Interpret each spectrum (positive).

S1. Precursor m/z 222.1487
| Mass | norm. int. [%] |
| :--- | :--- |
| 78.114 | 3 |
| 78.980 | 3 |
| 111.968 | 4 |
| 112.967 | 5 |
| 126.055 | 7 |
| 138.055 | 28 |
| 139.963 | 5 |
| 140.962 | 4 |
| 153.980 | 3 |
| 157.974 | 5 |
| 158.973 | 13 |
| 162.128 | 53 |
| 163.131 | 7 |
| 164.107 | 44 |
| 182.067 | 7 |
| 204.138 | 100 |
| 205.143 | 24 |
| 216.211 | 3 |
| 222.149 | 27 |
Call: Ion formula C13H20NO2+; adduct and structure open. Eluted at 2.6 min.
Peak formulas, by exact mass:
- 126.055: C6H8NO2+
- 138.055: C7H8NO2+
- 162.128: C11H16N+
- 164.107: C10H14NO+
- 204.138: C13H18NO+
- 222.149: precursor

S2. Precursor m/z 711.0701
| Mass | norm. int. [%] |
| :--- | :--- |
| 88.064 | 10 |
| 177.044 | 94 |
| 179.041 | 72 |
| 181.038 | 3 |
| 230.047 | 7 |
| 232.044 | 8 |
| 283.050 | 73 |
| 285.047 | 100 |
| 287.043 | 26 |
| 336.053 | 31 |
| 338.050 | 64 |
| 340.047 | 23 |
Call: No confident match or formula. Eluted at 2.5 min.

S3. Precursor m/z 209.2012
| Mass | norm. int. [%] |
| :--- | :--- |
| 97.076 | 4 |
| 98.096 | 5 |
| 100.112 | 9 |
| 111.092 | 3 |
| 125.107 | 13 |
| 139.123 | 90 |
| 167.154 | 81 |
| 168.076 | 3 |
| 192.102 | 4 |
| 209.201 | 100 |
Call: Ion formula C13H25N2+; adduct and structure open. Eluted at 3.5 min.
Peak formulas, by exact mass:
- 97.076: C5H9N2+
- 98.096: C6H12N+
- 100.112: C6H14N+
- 125.107: C7H13N2+
- 139.123: C8H15N2+
- 167.154: C10H19N2+
- 209.201: precursor

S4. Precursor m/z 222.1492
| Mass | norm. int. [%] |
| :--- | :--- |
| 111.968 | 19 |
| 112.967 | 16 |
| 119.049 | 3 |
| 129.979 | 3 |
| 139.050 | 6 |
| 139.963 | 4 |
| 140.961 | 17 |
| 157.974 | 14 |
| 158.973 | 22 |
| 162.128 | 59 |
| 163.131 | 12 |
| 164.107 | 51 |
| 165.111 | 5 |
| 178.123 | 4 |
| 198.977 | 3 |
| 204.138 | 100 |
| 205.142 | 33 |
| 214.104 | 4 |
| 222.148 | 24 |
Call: Ion formula C13H20NO2+; adduct and structure open. Eluted at 3.1 min.
Peak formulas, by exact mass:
- 162.128: C11H16N+
- 164.107: C10H14NO+
- 204.138: C13H18NO+
- 222.148: precursor

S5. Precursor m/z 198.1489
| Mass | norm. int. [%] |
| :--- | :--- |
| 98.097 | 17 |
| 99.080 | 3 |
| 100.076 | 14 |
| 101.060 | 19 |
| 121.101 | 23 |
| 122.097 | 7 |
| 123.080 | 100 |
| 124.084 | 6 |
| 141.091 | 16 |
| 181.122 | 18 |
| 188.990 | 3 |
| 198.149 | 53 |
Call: Ion formula C11H20NO2+; adduct and structure open. Eluted at 2.1 min.
Peak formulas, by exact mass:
- 98.097: C6H12N+
- 100.076: C5H10NO+
- 101.060: C5H9O2+
- 121.101: C9H13+
- 122.097: C8H12N+
- 123.080: C8H11O+
- 141.091: C8H13O2+
- 181.122: C11H17O2+
- 198.149: precursor

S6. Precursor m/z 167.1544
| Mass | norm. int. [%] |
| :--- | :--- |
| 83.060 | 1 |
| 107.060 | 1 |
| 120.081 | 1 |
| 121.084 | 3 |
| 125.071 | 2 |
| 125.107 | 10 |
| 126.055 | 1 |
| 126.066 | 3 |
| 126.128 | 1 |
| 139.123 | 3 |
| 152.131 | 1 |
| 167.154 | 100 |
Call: Ion formula C10H19N2+; adduct and structure open. Eluted at 3.4 min.
Peak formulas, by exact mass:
- 83.060: C4H7N2+
- 125.107: C7H13N2+
- 126.128: C8H16N+
- 139.123: C8H15N2+
- 167.154: precursor

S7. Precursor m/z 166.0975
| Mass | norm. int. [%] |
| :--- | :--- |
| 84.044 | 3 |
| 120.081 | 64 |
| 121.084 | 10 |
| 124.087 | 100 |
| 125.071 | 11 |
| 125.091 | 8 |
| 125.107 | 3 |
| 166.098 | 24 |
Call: C8H12N3O+; most likely C8H11N3O as [M+H]+. No structure assigned. Class: Organonitrogen compounds. Eluted at 1.2 min.
Candidates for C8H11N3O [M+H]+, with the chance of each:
- 0.08 N-(2,5-dimethylpyrimidin-4-yl)acetamide, CC(=O)Nc1nc(C)ncc1C (in silico)
- 0.03 N-(4,6-dimethylpyrimidin-2-yl)acetamide, CC(=O)Nc1nc(C)cc(C)n1
- 0.89 other
Peak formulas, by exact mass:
- 124.087: C6H10N3+
- 125.071: C6H9N2O+
- 166.098: precursor

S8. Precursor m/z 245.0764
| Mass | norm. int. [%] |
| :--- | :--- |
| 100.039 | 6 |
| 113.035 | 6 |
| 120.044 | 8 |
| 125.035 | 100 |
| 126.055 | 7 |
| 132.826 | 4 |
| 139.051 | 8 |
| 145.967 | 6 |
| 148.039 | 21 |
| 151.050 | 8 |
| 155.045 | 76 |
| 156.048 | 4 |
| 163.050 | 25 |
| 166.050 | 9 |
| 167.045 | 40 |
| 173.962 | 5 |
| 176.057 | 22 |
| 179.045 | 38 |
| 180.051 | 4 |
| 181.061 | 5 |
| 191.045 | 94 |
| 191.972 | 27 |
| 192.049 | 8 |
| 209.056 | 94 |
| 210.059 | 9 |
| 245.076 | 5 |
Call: Level 2: Pseudouridine | C9H12N2O6 | [M+H]+ | OCC1OC(c2cnc(O)nc2O)C(O)C1O. Belongs to Nucleosides, nucleotides, and analogues > Nucleoside and nucleotide analogues. Eluted at 1.2 min.
Peak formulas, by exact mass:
- 100.039: C4H6NO2+
- 120.044: C7H6NO+
- 125.035: C5H5N2O2+
- 139.051: C6H7N2O2+
- 148.039: C8H6NO2+
- 151.050: C7H7N2O2+
- 155.045: C6H7N2O3+
- 163.050: C8H7N2O2+
- 166.050: C8H8NO3+
- 167.045: C7H7N2O3+
- 179.045: C8H7N2O3+
- 181.061: C8H9N2O3+
- 191.045: C9H7N2O3+
- 209.056: C9H9N2O4+
- 245.076: precursor

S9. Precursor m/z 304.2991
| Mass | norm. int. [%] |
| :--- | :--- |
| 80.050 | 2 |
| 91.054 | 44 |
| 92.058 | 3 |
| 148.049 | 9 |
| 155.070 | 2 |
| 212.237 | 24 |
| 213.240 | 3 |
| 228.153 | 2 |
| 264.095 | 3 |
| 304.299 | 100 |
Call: [M]+ of C21H38N: Benzododecinium, CCCCCCCCCCCC[N+](C)(C)Cc1ccccc1, or an isomer much like it. Class: Benzene and substituted derivatives. Eluted at 3.4 min.
Candidates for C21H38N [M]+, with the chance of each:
- 0.92 Benzododecinium, CCCCCCCCCCCC[N+](C)(C)Cc1ccccc1
- 0.08 other
Peak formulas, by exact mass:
- 80.050: C5H6N+
- 91.054: C7H7+
- 212.237: C14H30N+
- 304.299: precursor

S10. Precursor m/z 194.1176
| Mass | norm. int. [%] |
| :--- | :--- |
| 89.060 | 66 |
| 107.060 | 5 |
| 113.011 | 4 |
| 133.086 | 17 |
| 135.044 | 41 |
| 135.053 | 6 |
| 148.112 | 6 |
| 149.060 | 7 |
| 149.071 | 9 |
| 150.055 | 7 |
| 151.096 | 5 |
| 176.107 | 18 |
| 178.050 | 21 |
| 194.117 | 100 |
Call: Ion formula C11H16NO2+; adduct and structure open. Eluted at 3.4 min.
Peak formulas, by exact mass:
- 135.044: C8H7O2+
- 148.112: C10H14N+
- 149.060: C9H9O2+
- 150.055: C8H8NO2+
- 176.107: C11H14NO+
- 194.117: precursor

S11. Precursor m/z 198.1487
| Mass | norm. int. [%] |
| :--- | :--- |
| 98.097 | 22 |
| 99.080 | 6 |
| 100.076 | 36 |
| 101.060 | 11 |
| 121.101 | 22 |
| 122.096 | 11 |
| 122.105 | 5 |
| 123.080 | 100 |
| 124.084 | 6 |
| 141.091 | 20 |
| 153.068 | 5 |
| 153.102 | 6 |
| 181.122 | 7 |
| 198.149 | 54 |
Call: Ion formula C11H20NO2+; adduct and structure open. Eluted at 1.3 min.
Peak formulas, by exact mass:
- 98.097: C6H12N+
- 99.080: C6H11O+
- 100.076: C5H10NO+
- 101.060: C5H9O2+
- 121.101: C9H13+
- 122.096: C8H12N+
- 123.080: C8H11O+
- 141.091: C8H13O2+
- 181.122: C11H17O2+
- 198.149: precursor

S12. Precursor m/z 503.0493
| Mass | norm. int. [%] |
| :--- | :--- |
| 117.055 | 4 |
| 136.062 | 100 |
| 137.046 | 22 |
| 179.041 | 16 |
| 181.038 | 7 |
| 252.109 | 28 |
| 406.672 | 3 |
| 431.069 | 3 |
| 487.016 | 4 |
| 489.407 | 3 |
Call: No confident match or formula. Eluted at 2.3 min.

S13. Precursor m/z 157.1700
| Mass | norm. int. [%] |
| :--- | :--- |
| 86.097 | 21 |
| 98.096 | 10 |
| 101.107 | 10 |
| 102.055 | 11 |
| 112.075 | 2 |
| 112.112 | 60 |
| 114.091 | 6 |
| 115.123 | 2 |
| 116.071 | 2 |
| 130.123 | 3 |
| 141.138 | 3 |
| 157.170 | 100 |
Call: Ion formula C9H21N2+; adduct and structure open. Eluted at 3.4 min.
Peak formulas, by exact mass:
- 86.097: C5H12N+
- 98.096: C6H12N+
- 101.107: C5H13N2+
- 112.112: C7H14N+
- 141.138: C8H17N2+
- 157.170: precursor

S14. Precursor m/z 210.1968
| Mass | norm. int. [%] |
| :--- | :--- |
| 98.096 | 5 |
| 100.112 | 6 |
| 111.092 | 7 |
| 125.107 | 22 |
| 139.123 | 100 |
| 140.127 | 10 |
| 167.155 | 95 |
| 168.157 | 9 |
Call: Ion formula C12H24N3+; adduct and structure open. Eluted at 3.4 min.
Peak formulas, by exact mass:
- 98.096: C6H12N+
- 100.112: C6H14N+
- 111.092: C6H11N2+
- 125.107: C7H13N2+
- 139.123: C8H15N2+
- 167.155: C10H19N2+

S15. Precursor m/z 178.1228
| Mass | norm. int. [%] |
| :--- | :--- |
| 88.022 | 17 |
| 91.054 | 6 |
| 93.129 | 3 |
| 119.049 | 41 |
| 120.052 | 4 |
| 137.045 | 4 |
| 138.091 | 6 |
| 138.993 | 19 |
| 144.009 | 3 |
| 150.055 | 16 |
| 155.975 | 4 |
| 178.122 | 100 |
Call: Ion formula C11H16NO+; adduct and structure open. Eluted at 3.6 min.
Candidates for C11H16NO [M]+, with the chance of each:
- 0.10 [(E)-2-(4-hydroxyphenyl)ethenyl]-trimethylazanium, C[N+](C)(C)C=Cc1ccc(O)cc1
- 0.04 trimethyl(phenacyl)azanium, C[N+](C)(C)CC(=O)c1ccccc1
- 0.86 other
Peak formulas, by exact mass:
- 91.054: C7H7+
- 119.049: C8H7O+
- 138.091: C8H12NO+
- 178.122: precursor

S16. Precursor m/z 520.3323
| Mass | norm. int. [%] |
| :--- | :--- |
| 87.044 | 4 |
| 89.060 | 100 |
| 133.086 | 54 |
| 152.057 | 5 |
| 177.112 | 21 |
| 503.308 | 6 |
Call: Putatively undecaethylene glycol (C22H46O12, [M+NH4]+): OCCOCCOCCOCCOCCOCCOCCOCCOCCOCCOCCO. Class: Organic oxygen compounds / Organooxygen compounds. Eluted at 3.1 min.
Peak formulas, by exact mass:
- 87.044: C4H7O2+
- 89.060: C4H9O2+
- 133.086: C6H13O3+
- 177.112: C8H17O4+
- 503.308: C22H47O12+

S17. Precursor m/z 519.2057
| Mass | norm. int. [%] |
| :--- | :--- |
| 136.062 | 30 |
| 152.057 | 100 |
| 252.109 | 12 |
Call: No confident match or formula. Eluted at 2.6 min.

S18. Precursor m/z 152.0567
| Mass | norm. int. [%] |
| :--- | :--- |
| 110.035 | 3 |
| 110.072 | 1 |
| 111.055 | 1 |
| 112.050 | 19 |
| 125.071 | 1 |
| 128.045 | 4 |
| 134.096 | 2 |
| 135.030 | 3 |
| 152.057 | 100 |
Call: Ion formula C5H6N5O+; adduct and structure open. Eluted at 3.5 min.
Peak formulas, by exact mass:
- 110.035: C4H4N3O+
- 112.050: C4H6N3O+
- 135.030: C5H3N4O+
- 152.057: precursor

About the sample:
Organism: Homo sapiens
MS platform: Q Exactive
Clinical group: cystic fibrosis
Extract: methanol, then water/methanol 4:1
Material: sputum
Treatment: tobramycin
Method: HILIC positive DDA Q Exactive
Title: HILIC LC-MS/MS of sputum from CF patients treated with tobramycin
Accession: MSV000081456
